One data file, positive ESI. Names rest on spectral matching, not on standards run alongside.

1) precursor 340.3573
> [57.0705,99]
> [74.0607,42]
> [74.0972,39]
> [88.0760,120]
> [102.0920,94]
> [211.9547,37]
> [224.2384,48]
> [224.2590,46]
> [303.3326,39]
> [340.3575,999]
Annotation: C22H46NO+; most likely C22H45NO as [M+H]+. No structure assigned. (p = 0.92). Observed at 6.8 min.
Candidates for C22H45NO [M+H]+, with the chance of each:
Docosanamide, CCCCCCCCCCCCCCCCCCCCCC(N)=O (10%)
4-octadecylmorpholine, CCCCCCCCCCCCCCCCCCN1CCOCC1 (7%)
other (83%)
Peaks:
340.3575: C22H46NO+ (precursor)
224.2384: C15H30N+
102.0920: C5H12NO+
88.0760: C4H10NO+
74.0972: C4H12N+
74.0607: C3H8NO+
57.0705: C4H9+

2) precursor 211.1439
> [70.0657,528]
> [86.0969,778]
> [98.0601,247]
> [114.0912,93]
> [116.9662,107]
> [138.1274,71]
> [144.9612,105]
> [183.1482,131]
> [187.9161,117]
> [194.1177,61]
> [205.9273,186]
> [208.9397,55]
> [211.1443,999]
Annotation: [M+H]+, C11H18N2O2, C1CCC2C(O)=NC(CC(C)C)C(=O)N12, Cyclo(proline-leucine) [level 2] Regioisomers cannot be ruled out by MS2. Compound class: Carboxylic acids and derivatives. Observed at 8.8 min.
Peaks:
211.1443: C11H19N2O2+ (precursor)
194.1177: C11H16NO2+
138.1274: C9H16N+
114.0912: C6H12NO+
98.0601: C5H8NO+
86.0969: C5H12N+
70.0657: C4H8N+

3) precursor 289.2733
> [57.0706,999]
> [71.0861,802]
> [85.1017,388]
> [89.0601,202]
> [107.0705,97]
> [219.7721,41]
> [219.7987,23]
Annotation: C17H37O3+; most likely C17H36O3 as [M+H]+. No structure assigned. Likely class: Organooxygen compounds. (p = 0.98). Observed at 6.0 min.
Candidates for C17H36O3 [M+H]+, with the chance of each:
2-(2-tridecoxyethoxy)ethanol, CCCCCCCCCCCCCOCCOCCO (27%)
other (73%)
Peaks:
107.0705: C4H11O3+
85.1017: C6H13+
71.0861: C5H11+
57.0706: C4H9+

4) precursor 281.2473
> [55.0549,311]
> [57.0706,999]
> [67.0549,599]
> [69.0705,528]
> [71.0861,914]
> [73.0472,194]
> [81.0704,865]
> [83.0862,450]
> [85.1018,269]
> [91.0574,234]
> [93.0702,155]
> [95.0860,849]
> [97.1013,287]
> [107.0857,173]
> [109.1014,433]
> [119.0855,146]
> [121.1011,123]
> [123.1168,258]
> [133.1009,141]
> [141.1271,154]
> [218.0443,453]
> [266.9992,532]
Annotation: Ion formula C18H33O2+; adduct and structure open. Likely class: Fatty Acyls. (p = 1.00). Observed at 6.0 min.
Candidates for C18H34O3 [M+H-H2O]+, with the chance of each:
10-Oxooctadecanoic acid, CCCCCCCCC(=O)CCCCCCCCC(=O)O (30%)
FA 18:1+1O, CCCCCCCCC1OC1CCCCCCCC(=O)O (3%)
other (67%)
Peaks:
141.1271: C9H17O+
133.1009: C10H13+
123.1168: C9H15+
121.1011: C9H13+
119.0855: C9H11+
109.1014: C8H13+
107.0857: C8H11+
97.1013: C7H13+
95.0860: C7H11+
93.0702: C7H9+
85.1018: C6H13+
83.0862: C6H11+
81.0704: C6H9+
71.0861: C5H11+
69.0705: C5H9+
67.0549: C5H7+
57.0706: C4H9+
55.0549: C4H7+

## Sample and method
Organisms in the study include: Botrytis cinerea, Bacillus subtilis
Instrument: Q Exactive HF
Method: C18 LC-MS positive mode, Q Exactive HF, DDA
Study: Botrytis-Bacillus - Interaction
Repository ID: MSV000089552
